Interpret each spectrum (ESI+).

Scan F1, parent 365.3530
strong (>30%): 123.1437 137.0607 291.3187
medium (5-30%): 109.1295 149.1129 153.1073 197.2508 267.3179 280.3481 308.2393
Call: No confident match or formula. Eluted at 1950 s.

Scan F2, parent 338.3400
strong (>30%): 338.3409 [C22H44NO+ precursor]
medium (5-30%): 97.1012 [C7H13+] 111.1169 [C8H15+]
weak (<5%): 95.0856 [C7H11+] 100.0757 [C5H10NO+] 109.1012 [C8H13+] 121.1014 [C9H13+] 123.1167 [C9H15+] 125.1324 [C9H17+] 139.1482 [C10H19+] 224.2370 [C15H30N+] 302.2927 303.2939 310.3109 [C20H40NO+ (C2H4 lost)] 310.3463 [C21H44N+ (CO lost)] 320.3025 320.3262 321.3073
Call: C22H44NO+; most likely C22H43NO as [M+H]+. No structure assigned. Eluted at 2006 s.

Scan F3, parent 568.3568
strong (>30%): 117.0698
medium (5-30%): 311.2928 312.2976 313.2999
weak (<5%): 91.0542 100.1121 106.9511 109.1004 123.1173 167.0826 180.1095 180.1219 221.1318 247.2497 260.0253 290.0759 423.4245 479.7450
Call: Unassigned. Eluted at 1899 s.

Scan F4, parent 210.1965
strong (>30%): 138.1275 [C9H16N+ (C3H8N2 lost)] 153.1384 [C9H17N2+ (C3H7N lost)]
medium (5-30%): 98.0964 [C6H12N+] 113.1072 [C6H13N2+ (C6H11N lost)] 193.1693 [C12H21N2+ (NH3 lost)] 210.1960 [C12H24N3+ precursor]
weak (<5%): 96.0806 [C6H10N+] 148.1121 149.1199 150.0910 150.1277 164.1071 192.1378
Call: C12H24N3+; most likely C12H23N3 as [M+H]+. No structure assigned. Eluted at 1956 s.

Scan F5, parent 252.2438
strong (>30%): 140.1432 [C9H18N+] 153.1385 [C9H17N2+ (C6H13N lost)]
medium (5-30%): 98.0964 [C6H12N+] 138.1276 [C9H16N+] 180.1745 [C12H22N+ (C3H8N2 lost)] 195.1853 [C12H23N2+ (C3H7N lost)] 252.2441 [C15H30N3+ precursor]
weak (<5%): 96.0808 155.1541 [C9H19N2+ (C6H11N lost)]
Call: C15H30N3+; most likely C15H29N3 as [M+H]+. No structure assigned. Eluted at 1926 s.

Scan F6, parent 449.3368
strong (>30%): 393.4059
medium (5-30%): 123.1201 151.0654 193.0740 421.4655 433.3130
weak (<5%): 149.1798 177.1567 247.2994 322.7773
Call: Not annotated. Eluted at 1967 s.

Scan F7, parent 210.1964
strong (>30%): 138.1276 [C9H16N+ (C3H8N2 lost)] 153.1385 [C9H17N2+ (C3H7N lost)]
medium (5-30%): 98.0964 [C6H12N+] 113.1072 [C6H13N2+ (C6H11N lost)] 193.1699 [C12H21N2+ (NH3 lost)] 210.1962 [C12H24N3+ precursor]
weak (<5%): 96.0808 148.1114 149.1203 150.0913 164.1068 178.1217 192.1373
Call: C12H24N3+; most likely C12H23N3 as [M+H]+. No structure assigned. Eluted at 1889 s.

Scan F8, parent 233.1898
strong (>30%): 135.0803 [C9H11O+ (C7H14 lost)] 163.1116 [C11H15O+ (C5H10 lost)]
medium (5-30%): 107.0492 [C7H7O+] 149.0960 [C10H13O+ (C6H12 lost)] 176.1432 177.1273 [C12H17O+ (C4H8 lost)]
weak (<5%): 149.0595 216.1743
Call: Ion formula C16H25O+; adduct and structure open. Eluted at 1963 s.
Candidates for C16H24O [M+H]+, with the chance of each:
6-ethoxy-1,1,4,4-tetramethyl-2,3-dihydronaphthalene, CCOc1ccc2c(c1)C(C)(C)CCC2(C)C (6%)
3-ethyl-5,5,8,8-tetramethyl-6,7-dihydronaphthalen-2-ol, CCc1cc2c(cc1O)C(C)(C)CCC2(C)C (5%)
something else (89%)

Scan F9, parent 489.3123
strong (>30%): 377.1874 [C21H30O4P+]
medium (5-30%): 321.1248 [C17H22O4P+] 433.2496 [C25H38O4P+ (C4H8 lost)]
weak (<5%): 489.3116 [C29H46O4P+ precursor]
Call: C29H46O4P+; most likely C29H45O4P as [M+H]+. No structure assigned. Eluted at 1982 s.
Candidates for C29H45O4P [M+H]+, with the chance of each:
bis(2,4-ditert-butylphenyl) methyl phosphate, COP(=O)(Oc1ccc(C(C)(C)C)cc1C(C)(C)C)Oc1ccc(C(C)(C)C)cc1C(C)(C)C (20%)
something else (80%)

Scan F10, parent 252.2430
strong (>30%): 140.1432 [C9H18N+] 153.1385 [C9H17N2+ (C6H13N lost)]
medium (5-30%): 138.1276 [C9H16N+] 155.1540 [C9H19N2+ (C6H11N lost)] 180.1743 [C12H22N+ (C3H8N2 lost)] 195.1853 [C12H23N2+ (C3H7N lost)] 252.2444 [C15H30N3+ precursor]
weak (<5%): 98.0964 [C6H12N+] 113.1074
Call: C15H30N3+; most likely C15H29N3 as [M+H]+. No structure assigned. Eluted at 2007 s.

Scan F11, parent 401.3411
strong (>30%): 383.3307 [C27H43O+ (H2O lost)] 401.3408 [C27H45O2+ precursor]
medium (5-30%): 97.0649 [C6H9O+] 177.1274 [C12H17O+] 257.1896 [C18H25O+] 271.2055 [C19H27O+] 365.3203 [C27H41+ (2 H2O lost)]
weak (<5%): 95.0856 [C7H11+] 109.1011 [C8H13+] 123.1169 [C9H15+] 149.0961 [C10H13O+] 175.1118 [C12H15O+] 207.2104 [C15H27+] 215.1430 229.1587 [C16H21O+] 253.1947 287.2735 [C21H35+] 325.2891 [C24H37+ (C3H8O2 lost)]
Call: Level 3: C27H44O2 | [M+H]+ | 7-alpha-hydroxy-4-cholesten-3-one or isomer | CC(C)CCCC(C)C1CCC2C3C(O)CC4=CC(=O)CCC4(C)C3CCC12C The spectrum does not separate it from 7alpha-Hydroxy-4-cholesten-3-one (CC(C)CCCC(C)C1CCC2C3C(O)C=C4CC(=O)CCC4(C)C3CCC12C). (Steroids and steroid derivatives). Eluted at 1944 s.

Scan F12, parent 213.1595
strong (>30%): 98.0964 [C6H12N+] 112.1120 [C7H14N+] 153.1384 [C9H17N2+ (C2H4O2 lost)] 213.1593 [C11H21N2O2+ precursor]
medium (5-30%): 96.0808 [C6H10N+] 138.1275 [C9H16N+ (C2H5NO2 lost)]
weak (<5%): 95.0855 100.1120 113.1072 114.0913 154.1225 156.1384 171.1489
Call: C11H21N2O2+; most likely C11H20N2O2 as [M+H]+. No structure assigned. Eluted at 1976 s.

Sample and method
Source: Homo sapiens
Instrument: LTQ Orbitrap Velos
Preparation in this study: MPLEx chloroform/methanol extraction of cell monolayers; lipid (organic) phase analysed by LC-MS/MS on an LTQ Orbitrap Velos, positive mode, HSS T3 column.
This injection: treatment: mock infection; method: lipidomics LC-MS/MS positive mode, HSS T3 column, LTQ Orbitrap Velos; material: primary human airway epithelial cells; time: 48 h
Study: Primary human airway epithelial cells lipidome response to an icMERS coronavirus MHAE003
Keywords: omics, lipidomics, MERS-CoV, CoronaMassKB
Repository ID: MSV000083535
